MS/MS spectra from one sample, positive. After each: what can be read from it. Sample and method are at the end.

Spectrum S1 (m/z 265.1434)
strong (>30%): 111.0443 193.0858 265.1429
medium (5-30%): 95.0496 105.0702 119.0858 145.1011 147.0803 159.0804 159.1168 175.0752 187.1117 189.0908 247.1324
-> The ion is C15H21O4+. Retention 127 s.
Peak assignments: 95.0496: C6H7O+; 105.0702: C8H9+; 111.0443: C6H7O2+; 119.0858: C9H11+; 145.1011: C11H13+; 147.0803: C10H11O+; 159.0804: C11H11O+; 159.1168: C12H15+; 175.0752: C11H11O2+ loss of C4H10O2; 187.1117: C13H15O+ loss of C2H6O3; 189.0908: C12H13O2+ loss of C3H8O2; 193.0858: C11H13O3+ loss of C4H8O; 247.1324: C15H19O3+ loss of H2O; 265.1429: precursor

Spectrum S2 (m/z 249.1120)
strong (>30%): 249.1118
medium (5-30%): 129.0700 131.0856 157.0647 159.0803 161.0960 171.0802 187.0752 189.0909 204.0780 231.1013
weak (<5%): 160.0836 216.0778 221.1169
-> The ion is C14H17O4+. Retention 143 s.
Peak assignments: 129.0700: C10H9+; 131.0856: C10H11+; 157.0647: C11H9O+ loss of C3H8O3; 159.0803: C11H11O+ loss of C3H6O3; 161.0960: C11H13O+ loss of C3H4O3; 171.0802: C12H11O+ loss of C2H6O3; 187.0752: C12H11O2+ loss of C2H6O2; 189.0909: C12H13O2+ loss of C2H4O2; 204.0780: C12H12O3+•; 216.0778: C13H12O3+•; 221.1169: C13H17O3+ loss of CO; 231.1013: C14H15O3+ loss of H2O; 249.1118: precursor

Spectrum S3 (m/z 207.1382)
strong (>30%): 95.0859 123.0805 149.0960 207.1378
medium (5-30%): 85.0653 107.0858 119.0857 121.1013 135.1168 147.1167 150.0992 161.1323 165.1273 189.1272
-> The ion is C13H19O2+. Retention 120 s.
Peak assignments: 85.0653: C5H9O+; 95.0859: C7H11+; 107.0858: C8H11+; 119.0857: C9H11+ loss of C4H8O2; 121.1013: C9H13+ loss of C4H6O2; 123.0805: C8H11O+ loss of C5H8O; 135.1168: C10H15+ loss of C3H4O2; 147.1167: C11H15+ loss of C2H4O2; 149.0960: C10H13O+ loss of C3H6O; 161.1323: C12H17+ loss of CH2O2; 165.1273: C11H17O+ loss of C2H2O; 189.1272: C13H17O+ loss of H2O; 207.1378: precursor

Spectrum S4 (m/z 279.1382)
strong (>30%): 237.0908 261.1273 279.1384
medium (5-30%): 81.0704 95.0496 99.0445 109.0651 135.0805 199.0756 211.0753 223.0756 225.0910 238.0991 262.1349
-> The ion is C19H19O2+. Retention 150 s.
Peak assignments: 81.0704: C6H9+; 95.0496: C6H7O+; 99.0445: C5H7O2+; 109.0651: C7H9O+; 135.0805: C9H11O+; 199.0756: C13H11O2+ loss of C6H8; 211.0753: C14H11O2+ loss of C5H8; 223.0756: C15H11O2+ loss of C4H8; 225.0910: C15H13O2+ loss of C4H6; 237.0908: C16H13O2+ loss of C3H6; 238.0991: C16H14O2+•; 261.1273: C19H17O+ loss of H2O; 262.1349: C19H18O+•; 279.1384: precursor

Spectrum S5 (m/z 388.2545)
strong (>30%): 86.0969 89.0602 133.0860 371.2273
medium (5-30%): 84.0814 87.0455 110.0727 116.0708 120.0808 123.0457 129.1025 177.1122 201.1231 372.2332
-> The ion is C16H38NO9+. Retention 126 s.
Peak assignments: 89.0602: C4H9O2+; 133.0860: C6H13O3+; 177.1122: C8H17O4+; 371.2273: C16H35O9+ loss of NH3

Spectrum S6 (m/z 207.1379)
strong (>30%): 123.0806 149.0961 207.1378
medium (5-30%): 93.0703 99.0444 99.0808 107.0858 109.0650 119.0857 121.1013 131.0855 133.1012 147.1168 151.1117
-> The ion is C13H19O2+. May be an in-source fragment. Retention 148 s.
Peak assignments: 93.0703: C7H9+; 99.0444: C5H7O2+; 99.0808: C6H11O+; 107.0858: C8H11+; 109.0650: C7H9O+ loss of C6H10O; 119.0857: C9H11+ loss of C4H8O2; 121.1013: C9H13+ loss of C4H6O2; 123.0806: C8H11O+ loss of C5H8O; 131.0855: C10H11+ loss of C3H8O2; 133.1012: C10H13+ loss of C3H6O2; 147.1168: C11H15+ loss of C2H4O2; 149.0961: C10H13O+ loss of C3H6O; 151.1117: C10H15O+ loss of C3H4O; 207.1378: precursor

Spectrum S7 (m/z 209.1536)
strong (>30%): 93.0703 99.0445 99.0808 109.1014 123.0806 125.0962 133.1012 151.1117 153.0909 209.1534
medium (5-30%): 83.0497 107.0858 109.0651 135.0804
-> Level 4: C13H21O2+. Retention 138 s.
Peak assignments: 83.0497: C5H7O+; 93.0703: C7H9+; 99.0445: C5H7O2+; 99.0808: C6H11O+; 107.0858: C8H11+; 109.0651: C7H9O+; 109.1014: C8H13+; 123.0806: C8H11O+ loss of C5H10O; 125.0962: C8H13O+ loss of C5H8O; 133.1012: C10H13+ loss of C3H8O2; 135.0804: C9H11O+ loss of C4H10O; 151.1117: C10H15O+ loss of C3H6O; 153.0909: C9H13O2+ loss of C4H8; 209.1534: precursor

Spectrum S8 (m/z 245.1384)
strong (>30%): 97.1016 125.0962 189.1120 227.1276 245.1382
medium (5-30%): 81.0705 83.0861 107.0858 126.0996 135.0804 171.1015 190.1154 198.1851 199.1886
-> The ion is C12H21O5+. Retention 161 s.
Peak assignments: 81.0705: C6H9+; 83.0861: C6H11+; 97.1016: C7H13+; 107.0858: C8H11+; 125.0962: C8H13O+; 135.0804: C9H11O+; 171.1015: C9H15O3+ loss of C3H6O2; 189.1120: C9H17O4+ loss of C3H4O; 227.1276: C12H19O4+ loss of H2O; 245.1382: precursor

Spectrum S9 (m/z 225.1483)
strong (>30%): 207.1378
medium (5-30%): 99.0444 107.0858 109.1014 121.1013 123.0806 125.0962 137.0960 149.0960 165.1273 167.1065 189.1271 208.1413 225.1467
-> C13H21O3+; most likely C13H20O3 as [M+H]+. No structure assigned. Retention 168 s.
Peak assignments: 99.0444: C5H7O2+; 107.0858: C8H11+; 109.1014: C8H13+; 121.1013: C9H13+; 123.0806: C8H11O+; 125.0962: C8H13O+; 137.0960: C9H13O+ loss of C4H8O2; 149.0960: C10H13O+ loss of C3H8O2; 165.1273: C11H17O+ loss of C2H4O2; 167.1065: C10H15O2+ loss of C3H6O; 189.1271: C13H17O+ loss of 2 H2O; 207.1378: C13H19O2+ loss of H2O; 225.1467: precursor

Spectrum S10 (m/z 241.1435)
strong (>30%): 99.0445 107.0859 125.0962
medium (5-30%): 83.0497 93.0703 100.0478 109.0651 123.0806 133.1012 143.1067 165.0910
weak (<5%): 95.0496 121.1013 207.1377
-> C13H21O4+; most likely C13H20O4 as [M+H]+. No structure assigned. Retention 144 s.
Peak assignments: 83.0497: C5H7O+; 93.0703: C7H9+; 95.0496: C6H7O+; 99.0445: C5H7O2+; 107.0859: C8H11+; 109.0651: C7H9O+; 121.1013: C9H13+; 123.0806: C8H11O+; 125.0962: C8H13O+; 133.1012: C10H13+; 143.1067: C8H15O2+ loss of C5H6O2; 165.0910: C10H13O2+ loss of C3H8O2
Chance of each structure for C13H20O4 [M+H]+: 6,6-dimethylundecane-2,5,7,10-tetrone, CC(=O)CCC(=O)C(C)(C)C(=O)CCC(C)=O (in silico): 0.13; tridecane-2,5,9,12-tetrone, CC(=O)CCC(=O)CCCC(=O)CCC(C)=O: 0.08; CC12CCC3(OO1)C(C)(C)CCC(=O)C3(C)O2: 0.03; none of these: 0.76

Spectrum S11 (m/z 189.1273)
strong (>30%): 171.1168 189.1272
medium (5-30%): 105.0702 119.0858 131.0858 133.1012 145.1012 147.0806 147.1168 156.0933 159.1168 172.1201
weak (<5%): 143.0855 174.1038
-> The ion is C13H17O+. Retention 116 s.
Peak assignments: 105.0702: C8H9+ loss of C5H8O; 119.0858: C9H11+ loss of C4H6O; 131.0858: C10H11+ loss of C3H6O; 133.1012: C10H13+ loss of C3H4O; 143.0855: C11H11+ loss of C2H6O; 145.1012: C11H13+ loss of C2H4O; 147.0806: C10H11O+ loss of C3H6; 147.1168: C11H15+ loss of C2H2O; 156.0933: C12H12+•; 159.1168: C12H15+ loss of CH2O; 171.1168: C13H15+ loss of H2O; 189.1272: precursor

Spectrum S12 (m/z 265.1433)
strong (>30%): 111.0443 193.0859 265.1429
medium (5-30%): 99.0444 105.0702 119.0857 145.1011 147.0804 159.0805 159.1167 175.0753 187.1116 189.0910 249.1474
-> The ion is C15H21O4+. Retention 132 s.
Peak assignments: 99.0444: C5H7O2+; 105.0702: C8H9+; 111.0443: C6H7O2+; 119.0857: C9H11+; 145.1011: C11H13+; 147.0804: C10H11O+; 159.0805: C11H11O+; 159.1167: C12H15+; 175.0753: C11H11O2+ loss of C4H10O2; 187.1116: C13H15O+ loss of C2H6O3; 189.0910: C12H13O2+ loss of C3H8O2; 193.0859: C11H13O3+ loss of C4H8O; 265.1429: precursor

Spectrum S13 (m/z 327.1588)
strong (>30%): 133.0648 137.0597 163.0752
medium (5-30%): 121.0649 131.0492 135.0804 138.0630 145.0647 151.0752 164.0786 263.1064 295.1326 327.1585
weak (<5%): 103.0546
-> The ion is C20H23O4+. Retention 159 s.
Peak assignments: 103.0546: C8H7+; 121.0649: C8H9O+; 131.0492: C9H7O+; 133.0648: C9H9O+; 135.0804: C9H11O+; 137.0597: C8H9O2+; 145.0647: C10H9O+; 151.0752: C9H11O2+; 163.0752: C10H11O2+; 263.1064: C18H15O2+ loss of C2H8O2; 295.1326: C19H19O3+ loss of CH4O; 327.1585: precursor

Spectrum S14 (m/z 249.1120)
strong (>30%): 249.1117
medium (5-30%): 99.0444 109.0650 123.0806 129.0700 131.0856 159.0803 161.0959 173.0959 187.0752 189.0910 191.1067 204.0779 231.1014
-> The ion is C14H17O4+. Retention 154 s.
Peak assignments: 99.0444: C5H7O2+; 109.0650: C7H9O+; 123.0806: C8H11O+; 129.0700: C10H9+; 131.0856: C10H11+; 159.0803: C11H11O+ loss of C3H6O3; 161.0959: C11H13O+ loss of C3H4O3; 173.0959: C12H13O+ loss of C2H4O3; 187.0752: C12H11O2+ loss of C2H6O2; 189.0910: C12H13O2+ loss of C2H4O2; 191.1067: C12H15O2+ loss of C2H2O2; 204.0779: C12H12O3+•; 231.1014: C14H15O3+ loss of H2O; 249.1117: precursor

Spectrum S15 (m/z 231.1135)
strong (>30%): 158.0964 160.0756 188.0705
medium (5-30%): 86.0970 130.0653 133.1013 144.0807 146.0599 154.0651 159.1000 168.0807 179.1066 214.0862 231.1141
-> Level 3: C13H14N2O2 | [M+H]+ | Tetrahydroharman-3-carboxylic acid or isomer | CC1NC(C(=O)O)Cc2c1[nH]c1ccccc21. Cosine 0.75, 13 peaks. Retention 122 s.
Peak assignments: 130.0653: C9H8N+; 144.0807: C10H10N+ loss of C3H5NO2; 146.0599: C9H8NO+ loss of C4H7NO; 154.0651: C11H8N+ loss of C2H7NO2; 158.0964: C11H12N+ loss of C2H3NO2; 168.0807: C12H10N+ loss of CH5NO2; 188.0705: C11H10NO2+ loss of C2H5N; 214.0862: C13H12NO2+ loss of NH3; 231.1141: precursor

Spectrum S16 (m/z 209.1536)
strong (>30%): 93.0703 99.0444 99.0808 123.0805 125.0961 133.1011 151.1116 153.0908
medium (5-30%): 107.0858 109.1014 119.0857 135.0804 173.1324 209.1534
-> The ion is C13H21O2+. Retention 144 s.
Peak assignments: 93.0703: C7H9+; 99.0444: C5H7O2+; 99.0808: C6H11O+; 107.0858: C8H11+; 109.1014: C8H13+; 119.0857: C9H11+ loss of C4H10O2; 123.0805: C8H11O+ loss of C5H10O; 125.0961: C8H13O+ loss of C5H8O; 133.1011: C10H13+ loss of C3H8O2; 135.0804: C9H11O+ loss of C4H10O; 151.1116: C10H15O+ loss of C3H6O; 153.0908: C9H13O2+ loss of C4H8; 173.1324: C13H17+ loss of 2 H2O; 209.1534: precursor

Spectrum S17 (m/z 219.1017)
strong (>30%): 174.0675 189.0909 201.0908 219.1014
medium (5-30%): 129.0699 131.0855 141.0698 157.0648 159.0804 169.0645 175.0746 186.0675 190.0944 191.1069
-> The ion is C13H15O3+. Retention 140 s.
Peak assignments: 129.0699: C10H9+ loss of C3H6O3; 131.0855: C10H11+ loss of C3H4O3; 141.0698: C11H9+ loss of C2H6O3; 157.0648: C11H9O+ loss of C2H6O2; 159.0804: C11H11O+ loss of C2H4O2; 169.0645: C12H9O+ loss of CH6O2; 174.0675: C11H10O2+•; 175.0746: C11H11O2+ loss of C2H4O; 189.0909: C12H13O2+ loss of CH2O; 191.1069: C12H15O2+ loss of CO; 201.0908: C13H13O2+ loss of H2O; 219.1014: precursor

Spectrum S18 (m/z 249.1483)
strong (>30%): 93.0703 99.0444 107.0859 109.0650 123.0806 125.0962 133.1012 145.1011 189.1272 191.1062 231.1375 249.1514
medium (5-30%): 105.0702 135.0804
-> No confident match or formula. Retention 167 s.

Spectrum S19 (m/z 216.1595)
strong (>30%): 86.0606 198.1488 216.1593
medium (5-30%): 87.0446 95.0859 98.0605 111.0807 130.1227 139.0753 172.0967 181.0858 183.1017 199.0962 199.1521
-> C11H22NO3+; most likely C11H21NO3 as [M+H]+. No structure assigned. Retention 118 s.
Peak assignments: 86.0606: C4H8NO+; 87.0446: C4H7O2+; 95.0859: C7H11+; 98.0605: C5H8NO+; 111.0807: C7H11O+; 130.1227: C7H16NO+ loss of C4H6O2; 139.0753: C8H11O2+ loss of C3H11NO; 172.0967: C8H14NO3+ loss of C3H8; 198.1488: C11H20NO2+ loss of H2O; 216.1593: precursor

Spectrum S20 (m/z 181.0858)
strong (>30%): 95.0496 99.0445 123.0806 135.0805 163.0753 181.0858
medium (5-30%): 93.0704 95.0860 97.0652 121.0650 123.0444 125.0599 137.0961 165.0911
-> The ion is C10H13O3+. Retention 115 s.
Peak assignments: 93.0704: C7H9+ loss of C3H4O3; 95.0496: C6H7O+ loss of C4H6O2; 95.0860: C7H11+ loss of C3H2O3; 97.0652: C6H9O+ loss of C4H4O2; 99.0445: C5H7O2+ loss of C5H6O; 121.0650: C8H9O+ loss of C2H4O2; 123.0444: C7H7O2+ loss of C3H6O; 123.0806: C8H11O+ loss of C2H2O2; 125.0599: C7H9O2+ loss of C3H4O; 135.0805: C9H11O+ loss of CH2O2; 137.0961: C9H13O+ loss of CO2; 163.0753: C10H11O2+ loss of H2O; 181.0858: precursor

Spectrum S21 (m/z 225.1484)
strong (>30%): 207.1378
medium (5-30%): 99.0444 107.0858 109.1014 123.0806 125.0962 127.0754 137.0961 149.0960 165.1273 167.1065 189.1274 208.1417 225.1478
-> The ion is C13H21O3+. Retention 163 s.
Peak assignments: 99.0444: C5H7O2+; 107.0858: C8H11+; 109.1014: C8H13+; 123.0806: C8H11O+; 125.0962: C8H13O+; 127.0754: C7H11O2+ loss of C6H10O; 137.0961: C9H13O+ loss of C4H8O2; 149.0960: C10H13O+ loss of C3H8O2; 165.1273: C11H17O+ loss of C2H4O2; 167.1065: C10H15O2+ loss of C3H6O; 189.1274: C13H17O+ loss of 2 H2O; 207.1378: C13H19O2+ loss of H2O; 225.1478: precursor

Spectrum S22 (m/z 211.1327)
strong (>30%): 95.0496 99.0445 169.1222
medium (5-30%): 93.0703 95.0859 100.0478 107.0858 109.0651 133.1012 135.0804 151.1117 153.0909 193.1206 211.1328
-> The ion is C12H19O3+. Retention 119 s.
Peak assignments: 93.0703: C7H9+; 95.0496: C6H7O+; 95.0859: C7H11+; 99.0445: C5H7O2+; 107.0858: C8H11+; 109.0651: C7H9O+; 133.1012: C10H13+ loss of C2H6O3; 135.0804: C9H11O+ loss of C3H8O2; 151.1117: C10H15O+ loss of C2H4O2; 153.0909: C9H13O2+ loss of C3H6O; 169.1222: C10H17O2+ loss of C2H2O; 211.1328: precursor

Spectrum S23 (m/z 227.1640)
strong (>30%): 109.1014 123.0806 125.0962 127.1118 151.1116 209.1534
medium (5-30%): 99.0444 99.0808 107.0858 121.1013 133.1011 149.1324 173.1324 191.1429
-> The ion is C13H23O3+. Retention 156 s.
Peak assignments: 99.0444: C5H7O2+; 99.0808: C6H11O+; 107.0858: C8H11+; 109.1014: C8H13+; 121.1013: C9H13+; 123.0806: C8H11O+; 125.0962: C8H13O+; 127.1118: C8H15O+; 133.1011: C10H13+ loss of C3H10O3; 149.1324: C11H17+ loss of C2H6O3; 151.1116: C10H15O+ loss of C3H8O2; 173.1324: C13H17+ loss of 3 H2O; 191.1429: C13H19O+ loss of 2 H2O; 209.1534: C13H21O2+ loss of H2O

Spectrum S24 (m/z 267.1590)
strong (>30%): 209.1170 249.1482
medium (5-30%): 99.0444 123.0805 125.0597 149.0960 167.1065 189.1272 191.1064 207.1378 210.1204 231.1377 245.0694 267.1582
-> The ion is C15H23O4+. Retention 169 s.
Peak assignments: 99.0444: C5H7O2+; 123.0805: C8H11O+; 125.0597: C7H9O2+; 149.0960: C10H13O+; 167.1065: C10H15O2+; 189.1272: C13H17O+ loss of C2H6O3; 191.1064: C12H15O2+ loss of C3H8O2; 207.1378: C13H19O2+ loss of C2H4O2; 209.1170: C12H17O3+ loss of C3H6O; 231.1377: C15H19O2+ loss of 2 H2O; 249.1482: C15H21O3+ loss of H2O; 267.1582: precursor

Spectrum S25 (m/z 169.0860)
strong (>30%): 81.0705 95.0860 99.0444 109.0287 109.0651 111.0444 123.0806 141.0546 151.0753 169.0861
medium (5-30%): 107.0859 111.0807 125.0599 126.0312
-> The ion is C9H13O3+. Retention 119 s.
Peak assignments: 81.0705: C6H9+ loss of C3H4O3; 95.0860: C7H11+ loss of C2H2O3; 99.0444: C5H7O2+ loss of C4H6O; 107.0859: C8H11+ loss of CH2O3; 109.0287: C6H5O2+ loss of C3H8O; 109.0651: C7H9O+ loss of C2H4O2; 111.0444: C6H7O2+ loss of C3H6O; 111.0807: C7H11O+ loss of C2H2O2; 123.0806: C8H11O+ loss of CH2O2; 125.0599: C7H9O2+ loss of C2H4O; 126.0312: C6H6O3+•; 141.0546: C7H9O3+ loss of C2H4; 151.0753: C9H11O2+ loss of H2O; 169.0861: precursor

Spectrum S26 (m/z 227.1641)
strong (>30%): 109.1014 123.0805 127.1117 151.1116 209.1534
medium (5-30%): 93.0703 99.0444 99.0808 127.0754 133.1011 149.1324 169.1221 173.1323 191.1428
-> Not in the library, but it fragments like 7-methylidene-10-oxo-4-propan-2-ylundec-5-enoic acid (C=C(C=CC(CCC(=O)O)C(C)C)CCC(C)=O) offset by -26.0157 = -C2H2. That gives C13H22O3 ([M+H]+). The link is tentative. Retention 150 s.
Peak assignments: 93.0703: C7H9+; 99.0444: C5H7O2+; 109.1014: C8H13+; 123.0805: C8H11O+; 127.0754: C7H11O2+; 127.1117: C8H15O+; 133.1011: C10H13+ loss of C3H10O3; 149.1324: C11H17+ loss of C2H6O3; 151.1116: C10H15O+ loss of C3H8O2; 169.1221: C10H17O2+ loss of C3H6O; 173.1323: C13H17+ loss of 3 H2O; 191.1428: C13H19O+ loss of 2 H2O; 209.1534: C13H21O2+ loss of H2O

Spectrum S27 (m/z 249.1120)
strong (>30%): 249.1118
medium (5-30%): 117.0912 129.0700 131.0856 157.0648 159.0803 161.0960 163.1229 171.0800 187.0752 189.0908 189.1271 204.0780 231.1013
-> The ion is C14H17O4+. Retention 149 s.
Peak assignments: 117.0912: C6H13O2+; 129.0700: C10H9+; 131.0856: C10H11+; 157.0648: C11H9O+ loss of C3H8O3; 159.0803: C11H11O+ loss of C3H6O3; 161.0960: C11H13O+ loss of C3H4O3; 171.0800: C12H11O+ loss of C2H6O3; 187.0752: C12H11O2+ loss of C2H6O2; 189.0908: C12H13O2+ loss of C2H4O2; 204.0780: C12H12O3+•; 231.1013: C14H15O3+ loss of H2O; 249.1118: precursor

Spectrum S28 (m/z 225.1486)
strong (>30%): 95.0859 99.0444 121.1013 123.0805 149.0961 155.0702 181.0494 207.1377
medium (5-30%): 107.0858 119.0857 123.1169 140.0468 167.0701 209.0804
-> C13H21O3+; most likely C13H20O3 as [M+H]+. No structure assigned. Retention 120 s.
Peak assignments: 95.0859: C7H11+; 99.0444: C5H7O2+; 107.0858: C8H11+; 119.0857: C9H11+; 121.1013: C9H13+; 123.0805: C8H11O+; 123.1169: C9H15+; 140.0468: C7H8O3+•; 149.0961: C10H13O+ loss of C3H8O2; 155.0702: C8H11O3+ loss of C5H10; 167.0701: C9H11O3+ loss of C4H10; 207.1377: C13H19O2+ loss of H2O

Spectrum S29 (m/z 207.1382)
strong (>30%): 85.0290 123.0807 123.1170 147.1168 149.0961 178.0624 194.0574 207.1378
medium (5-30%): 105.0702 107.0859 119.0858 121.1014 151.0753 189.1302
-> The ion is C13H19O2+. Retention 115 s.
Peak assignments: 85.0290: C4H5O2+; 105.0702: C8H9+; 107.0859: C8H11+; 119.0858: C9H11+ loss of C4H8O2; 121.1014: C9H13+ loss of C4H6O2; 123.0807: C8H11O+ loss of C5H8O; 123.1170: C9H15+ loss of C4H4O2; 147.1168: C11H15+ loss of C2H4O2; 149.0961: C10H13O+ loss of C3H6O; 151.0753: C9H11O2+ loss of C4H8; 207.1378: precursor

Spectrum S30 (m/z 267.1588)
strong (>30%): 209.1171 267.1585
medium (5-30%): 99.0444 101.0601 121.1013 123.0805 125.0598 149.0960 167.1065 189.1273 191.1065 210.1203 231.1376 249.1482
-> The ion is C15H23O4+. Retention 163 s.
Peak assignments: 99.0444: C5H7O2+; 101.0601: C5H9O2+; 121.1013: C9H13+; 123.0805: C8H11O+; 125.0598: C7H9O2+; 149.0960: C10H13O+; 167.1065: C10H15O2+; 189.1273: C13H17O+ loss of C2H6O3; 191.1065: C12H15O2+ loss of C3H8O2; 209.1171: C12H17O3+ loss of C3H6O; 231.1376: C15H19O2+ loss of 2 H2O; 249.1482: C15H21O3+ loss of H2O; 267.1585: precursor

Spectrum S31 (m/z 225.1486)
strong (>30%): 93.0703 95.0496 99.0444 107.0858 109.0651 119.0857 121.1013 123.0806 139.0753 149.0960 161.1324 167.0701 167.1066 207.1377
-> The ion is C13H21O3+. Retention 127 s.
Peak assignments: 93.0703: C7H9+; 95.0496: C6H7O+; 99.0444: C5H7O2+; 107.0858: C8H11+; 109.0651: C7H9O+; 119.0857: C9H11+; 121.1013: C9H13+; 123.0806: C8H11O+; 139.0753: C8H11O2+ loss of C5H10O; 149.0960: C10H13O+ loss of C3H8O2; 161.1324: C12H17+ loss of CH2O2 + H2O; 167.0701: C9H11O3+ loss of C4H10; 167.1066: C10H15O2+ loss of C3H6O; 207.1377: C13H19O2+ loss of H2O

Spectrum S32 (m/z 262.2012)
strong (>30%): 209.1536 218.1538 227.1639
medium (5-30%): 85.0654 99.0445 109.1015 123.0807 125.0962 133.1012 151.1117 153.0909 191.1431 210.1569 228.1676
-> C13H28NO4+; most likely C13H24O4 as [M+NH4]+. No structure assigned. Retention 157 s.
Peak assignments: 85.0654: C5H9O+; 99.0445: C5H7O2+; 109.1015: C8H13+; 123.0807: C8H11O+; 125.0962: C8H13O+; 133.1012: C10H13+; 151.1117: C10H15O+; 191.1431: C13H19O+ loss of H9NO3; 209.1536: C13H21O2+ loss of 2 H2O + NH3; 227.1639: C13H23O3+ loss of H2O + NH3

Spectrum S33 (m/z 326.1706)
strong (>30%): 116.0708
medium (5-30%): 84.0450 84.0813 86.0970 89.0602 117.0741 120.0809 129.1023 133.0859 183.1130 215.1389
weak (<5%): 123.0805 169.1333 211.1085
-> C15H24N3O5+; most likely C15H23N3O5 as [M+H]+. No structure assigned. Retention 117 s.
Peak assignments: 84.0450: C4H6NO+; 84.0813: C5H10N+; 86.0970: C5H12N+; 89.0602: C4H9O2+; 116.0708: C5H10NO2+; 120.0809: C8H10N+; 129.1023: C6H13N2O+; 133.0859: C6H13O3+; 169.1333: C9H17N2O+; 183.1130: C9H15N2O2+; 215.1389: C10H19N2O3+
Chance of each structure for C15H23N3O5 [M+H]+: CC(C)C(NC(=O)C1CCC(=O)N1)C(=O)N1CCCC1C(=O)O (in silico): 0.10; none of these: 0.90

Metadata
Listed for the study as a whole: Homo sapiens, environmental samples
MS platform: Orbitrap (Q-Exactive)
Study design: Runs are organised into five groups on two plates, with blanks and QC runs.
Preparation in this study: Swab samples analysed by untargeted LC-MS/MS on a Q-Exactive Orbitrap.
Run details: material: swab
Accession: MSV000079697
